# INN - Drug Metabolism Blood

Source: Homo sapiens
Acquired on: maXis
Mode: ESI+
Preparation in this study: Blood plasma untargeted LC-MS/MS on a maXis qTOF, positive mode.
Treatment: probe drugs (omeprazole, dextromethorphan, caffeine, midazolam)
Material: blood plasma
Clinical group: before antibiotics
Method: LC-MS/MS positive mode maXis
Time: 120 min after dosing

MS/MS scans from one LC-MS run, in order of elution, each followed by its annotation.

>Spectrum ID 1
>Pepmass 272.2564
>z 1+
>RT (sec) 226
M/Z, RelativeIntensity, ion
82.9443, 5, 
83.0203, 6, 
91.9761, 8, 
135.0455, 7, 
135.0820, 8, 
206.9120, 6, 
214.9134, 8, 
254.2461, 100, C16H32NO+ loss of H2O
255.2479, 30, 
272.2556, 44, precursor
Call: Composition C16H34NO2+; not identified further. Confidence 0.96.
Ranked candidates for C16H33NO2 [M+H]+: 3-dehydrohexadecasphinganine, CCCCCCCCCCCCCC(=O)C(N)CO (11%); 2-hydroxy-N-methylpentadecanamide, CCCCCCCCCCCCCC(O)C(=O)NC (4%); not listed (85%)

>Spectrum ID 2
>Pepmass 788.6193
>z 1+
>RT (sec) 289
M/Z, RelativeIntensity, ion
136.0491, 8, 
180.8927, 8, 
184.0403, 11, C11H6NO2+
184.0714, 100, C5H15NO4P+
204.9710, 7, 
237.1805, 6, 
268.8400, 6, 
332.9478, 6, 
428.7082, 6, 
452.6761, 6, 
454.8405, 7, 
457.2409, 8, 
469.2825, 8, 
474.1548, 6, 
492.7819, 8, 
596.7440, 6, 
686.7073, 7, 
725.5651, 10, 
728.4001, 6, 
769.6626, 6, 
786.5939, 14, 
788.6301, 6, 
Call: Level 3: PC 36:1 | C44H86NO8P | [M+H]+.

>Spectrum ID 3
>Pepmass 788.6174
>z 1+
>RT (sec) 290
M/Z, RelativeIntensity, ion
166.0658, 6, C12H8N+
184.0720, 100, C5H15NO4P+
185.0731, 10, 
359.8936, 4, 
407.8478, 5, 
436.1582, 5, 
518.0413, 7, 
547.1245, 5, 
580.6229, 4, 
589.6132, 5, 
655.1941, 5, 
676.0363, 5, 
698.5410, 5, 
700.0433, 4, 
701.6046, 5, 
717.0308, 6, 
740.0157, 5, 
772.3554, 5, 
786.6038, 13, 
786.6565, 10, 
786.6943, 6, 
788.6244, 7, precursor
Call: [M+H]+ of PC 36:1, C44H86NO8P (rule-based lipid annotation).

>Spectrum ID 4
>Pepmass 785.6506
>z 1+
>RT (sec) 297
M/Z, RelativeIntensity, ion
184.0719, 100, C5H15NO4P+
185.0741, 7, 
322.8000, 6, 
333.7589, 4, 
349.1440, 10, 
369.8299, 5, 
408.8277, 6, 
432.8605, 9, 
454.2845, 6, 
458.6653, 5, 
460.6732, 7, 
462.4955, 5, 
523.3286, 13, 
545.7144, 4, 
557.7112, 8, 
585.6520, 7, 
588.5428, 8, 
601.7881, 6, 
744.7719, 6, 
767.6320, 9, 
768.6368, 6, 
785.6536, 17, precursor
Call: [M+H]+ of SM 40:2;O2, C45H89N2O6P (rule-based lipid annotation). Sum composition; the individual chains are not resolved.

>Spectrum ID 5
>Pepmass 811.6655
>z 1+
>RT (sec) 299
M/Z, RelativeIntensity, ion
184.0728, 100, C5H15NO4P+
185.0777, 22, 
273.0323, 6, 
302.9551, 8, 
329.1927, 5, 
344.8231, 8, 
354.0020, 5, 
461.7234, 5, 
479.2404, 5, 
484.8731, 9, 
506.7860, 6, 
506.8463, 8, 
587.5654, 6, 
608.5635, 5, 
625.5228, 7, C33H74N2O6P+
630.8068, 7, 
684.7504, 5, 
749.5744, 5, 
751.5377, 6, 
752.5372, 6, 
758.6932, 5, 
774.9133, 6, 
Call: SM 42:3;O2, C47H91N2O6P, [M+H]+; sphingomyelin by its class-specific fragments. Only the total of carbons and double bonds is known.

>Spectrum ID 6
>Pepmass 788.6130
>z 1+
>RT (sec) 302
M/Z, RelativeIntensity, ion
184.0451, 4, 
184.0726, 100, C5H15NO4P+
222.7970, 2, 
415.1578, 3, 
505.4182, 2, 
533.8655, 3, 
612.2278, 2, 
707.6118, 3, 
751.9837, 2, 
784.6029, 2, 
785.6641, 11, 
786.6022, 8, 
786.6507, 5, 
788.6171, 26, precursor
Call: Lipid: PC 36:1 (C44H86NO8P, [M+H]+).

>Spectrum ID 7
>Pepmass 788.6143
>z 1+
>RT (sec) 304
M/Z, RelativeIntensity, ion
124.9996, 3, 
140.0749, 3, 
184.0726, 100, C5H15NO4P+
184.8873, 3, 
185.0767, 5, 
256.8214, 4, 
294.8742, 3, 
316.7648, 3, 
338.7704, 3, 
452.8656, 5, 
492.7716, 2, 
528.9928, 2, 
618.6114, 3, 
624.5974, 2, 
665.1038, 2, 
671.7852, 3, 
684.0100, 3, 
729.0892, 2, 
785.6632, 8, 
786.6478, 4, 
788.6183, 14, precursor
Call: PC 36:1, C44H86NO8P, [M+H]+; phosphatidylcholine by its class-specific fragments.

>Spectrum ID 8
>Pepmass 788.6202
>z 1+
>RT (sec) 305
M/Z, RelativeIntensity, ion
124.9989, 5, C2H6O4P+
184.0386, 3, 
184.0723, 100, C5H15NO4P+
185.0726, 9, 
186.0792, 5, 
415.7758, 3, 
419.7577, 5, 
495.2284, 3, 
523.1308, 2, 
632.8241, 2, 
645.3334, 3, 
666.5902, 3, 
747.1904, 3, 
754.7460, 3, 
785.5986, 3, 
785.6498, 9, 
786.4862, 3, 
786.5987, 11, 
788.6132, 38, precursor
Call: PC 36:1, C44H86NO8P, [M+H]+; phosphatidylcholine by its class-specific fragments. Sum composition; the individual chains are not resolved.

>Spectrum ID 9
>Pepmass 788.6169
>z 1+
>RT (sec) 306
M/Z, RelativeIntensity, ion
121.0235, 3, 
184.0726, 100, C5H15NO4P+
185.0767, 10, 
280.2622, 3, 
344.8994, 3, 
379.7112, 6, 
398.8732, 4, 
470.8622, 5, 
569.7844, 3, 
603.1616, 4, 
605.5654, 3, 
654.6226, 5, 
663.8004, 3, 
684.8225, 3, 
690.2081, 4, 
702.9797, 3, 
707.0281, 3, 
768.6823, 3, 
785.6635, 7, 
786.6408, 11, 
786.7017, 3, 
788.6146, 22, precursor
Call: [M+H]+ of PC 36:1, C44H86NO8P (rule-based lipid annotation).

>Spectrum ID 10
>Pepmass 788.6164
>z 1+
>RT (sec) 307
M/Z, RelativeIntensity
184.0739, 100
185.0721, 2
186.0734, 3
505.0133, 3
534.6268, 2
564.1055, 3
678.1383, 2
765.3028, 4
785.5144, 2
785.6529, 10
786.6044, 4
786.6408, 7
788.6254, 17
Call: Fragments are those of a phosphatidylcholine. Mass fits PC 36:1, C44H86NO8P, as [M+H]+.

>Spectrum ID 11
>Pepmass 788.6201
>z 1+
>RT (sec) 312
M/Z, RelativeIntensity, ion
91.8622, 3, 
184.0724, 100, C5H15NO4P+
185.0762, 3, 
244.8387, 3, 
258.8174, 2, 
350.2662, 2, 
422.8381, 2, 
543.0647, 2, 
672.5830, 2, 
710.5867, 2, 
731.3010, 3, 
781.5124, 2, 
784.6231, 2, 
785.6526, 7, 
786.6595, 8, 
788.6261, 23, 
Call: Fragments are those of a phosphatidylcholine. Mass fits PC 36:1, C44H86NO8P, as [M+H]+.

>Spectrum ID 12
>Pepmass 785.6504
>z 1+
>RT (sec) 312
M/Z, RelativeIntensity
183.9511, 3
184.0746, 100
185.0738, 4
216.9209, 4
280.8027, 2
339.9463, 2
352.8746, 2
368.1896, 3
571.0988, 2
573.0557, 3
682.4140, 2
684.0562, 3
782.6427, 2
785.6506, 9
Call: sphingomyelin; SM 40:2;O2; C45H89N2O6P; [M+H]+. Sum composition; the individual chains are not resolved.

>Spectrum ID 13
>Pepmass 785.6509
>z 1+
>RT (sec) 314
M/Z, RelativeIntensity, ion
89.0053, 3, 
162.0405, 3, 
184.0724, 100, C5H15NO4P+
185.0763, 6, 
227.9549, 3, 
492.2280, 2, 
522.8955, 2, 
580.2093, 2, 
645.6719, 2, 
723.5360, 2, 
783.3331, 3, 
785.6576, 17, precursor
Call: SM 40:2;O2, C45H89N2O6P, [M+H]+; sphingomyelin by its class-specific fragments. Only the total of carbons and double bonds is known.

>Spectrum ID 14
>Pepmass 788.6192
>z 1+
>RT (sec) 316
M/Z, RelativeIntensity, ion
184.0733, 100, C5H15NO4P+
185.0772, 4, 
346.8272, 2, 
505.3501, 2, 
583.6233, 2, 
622.0346, 2, 
785.6585, 7, 
786.5919, 8, 
786.6622, 9, 
788.6238, 40, precursor
Call: Lipid: PC 36:1 (C44H86NO8P, [M+H]+). Sum composition; the individual chains are not resolved.

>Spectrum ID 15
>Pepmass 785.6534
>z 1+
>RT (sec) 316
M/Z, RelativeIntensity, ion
124.9968, 3, 
184.0718, 100, C5H15NO4P+
185.0802, 5, 
371.2510, 2, 
408.7215, 2, 
428.2391, 3, 
432.6679, 3, 
474.6700, 2, 
533.7975, 3, 
718.1164, 2, 
724.5768, 2, 
783.4888, 2, 
785.6577, 18, precursor
Call: Lipid: SM 40:2;O2 (C45H89N2O6P, [M+H]+).

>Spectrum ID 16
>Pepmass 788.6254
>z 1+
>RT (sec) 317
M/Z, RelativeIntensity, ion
184.0716, 100, C5H15NO4P+
185.0779, 7, 
186.0781, 6, 
504.3391, 2, 
524.3657, 2, 
525.8167, 2, 
590.0677, 2, 
603.5815, 2, 
657.0090, 2, 
785.6541, 13, 
786.5961, 9, 
786.6631, 9, 
788.6152, 36, precursor
Call: Ion C44H87NO8P+, likely [M+H]+ of C44H86NO8P; structure open. Class: Glycerophospholipids. Confidence 0.93.

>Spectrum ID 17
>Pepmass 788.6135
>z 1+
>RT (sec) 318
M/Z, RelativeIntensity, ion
83.0218, 3, 
125.0021, 3, 
170.8425, 2, 
184.0725, 100, C5H15NO4P+
185.0738, 8, 
233.9234, 2, 
476.9936, 2, 
505.1390, 4, 
538.7499, 2, 
759.5152, 3, 
785.6590, 7, 
786.6168, 5, 
786.6591, 11, 
788.6187, 51, precursor
Call: phosphatidylcholine; PC 36:1; C44H86NO8P; [M+H]+.

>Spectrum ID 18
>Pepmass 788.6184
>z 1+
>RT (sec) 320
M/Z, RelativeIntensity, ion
184.0719, 100, C5H15NO4P+
185.0759, 10, 
587.5360, 2, 
662.0522, 2, 
773.6525, 2, 
785.6439, 11, 
786.6596, 10, 
788.6168, 34, precursor
Call: Fragments are those of a phosphatidylcholine. Mass fits PC 36:1, C44H86NO8P, as [M+H]+. Only the total of carbons and double bonds is known.

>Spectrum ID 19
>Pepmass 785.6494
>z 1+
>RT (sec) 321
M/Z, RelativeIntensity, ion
107.9666, 3, 
184.0717, 100, C5H15NO4P+
185.0763, 7, 
452.9020, 2, 
674.8627, 2, 
767.6496, 2, 
782.5464, 2, 
785.6506, 11, precursor
Call: Level 3: SM 40:2;O2 | C45H89N2O6P | [M+H]+.

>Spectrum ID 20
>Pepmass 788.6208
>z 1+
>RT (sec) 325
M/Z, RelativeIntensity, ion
125.0011, 4, 
184.0722, 100, C5H15NO4P+
185.0746, 7, 
785.6588, 6, 
786.6472, 7, 
788.6162, 49, precursor
Call: phosphatidylcholine; PC 36:1; C44H86NO8P; [M+H]+. Sum composition; the individual chains are not resolved.

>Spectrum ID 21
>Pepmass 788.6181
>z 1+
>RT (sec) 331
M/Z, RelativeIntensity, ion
184.0423, 3, 
184.0727, 100, C5H15NO4P+
185.0771, 5, 
785.6506, 5, 
786.6094, 3, 
786.6542, 3, 
788.6167, 23, precursor
Call: phosphatidylcholine; PC 36:1; C44H86NO8P; [M+H]+. Sum composition; the individual chains are not resolved.

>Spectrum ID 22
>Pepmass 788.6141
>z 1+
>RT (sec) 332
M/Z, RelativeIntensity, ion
184.0724, 100, C5H15NO4P+
185.0783, 7, 
785.6550, 10, 
786.5913, 5, 
786.6384, 6, 
788.6198, 37, precursor
Call: Level 3: PC 36:1 | C44H86NO8P | [M+H]+. Sum composition; the individual chains are not resolved.

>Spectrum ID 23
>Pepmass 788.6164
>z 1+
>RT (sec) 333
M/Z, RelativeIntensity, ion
86.0956, 2, 
184.0726, 100, C5H15NO4P+
185.0760, 7, 
785.6445, 7, 
786.6034, 4, 
788.6191, 32, precursor
Call: Level 3: PC 36:1 | C44H86NO8P | [M+H]+.

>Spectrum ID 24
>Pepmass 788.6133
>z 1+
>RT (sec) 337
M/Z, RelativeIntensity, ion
184.0728, 100, C5H15NO4P+
185.0744, 8, 
785.6570, 3, 
786.6157, 6, 
786.6660, 4, 
788.6197, 30, precursor
Call: phosphatidylcholine; PC 36:1; C44H86NO8P; [M+H]+. Only the total of carbons and double bonds is known.

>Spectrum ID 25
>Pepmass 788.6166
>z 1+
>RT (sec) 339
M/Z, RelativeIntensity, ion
184.0726, 100, C5H15NO4P+
185.0766, 6, 
785.6699, 6, 
786.5929, 6, 
786.6505, 8, 
788.6182, 42, precursor
Call: [M+H]+ of PC 36:1, C44H86NO8P (rule-based lipid annotation). Only the total of carbons and double bonds is known.
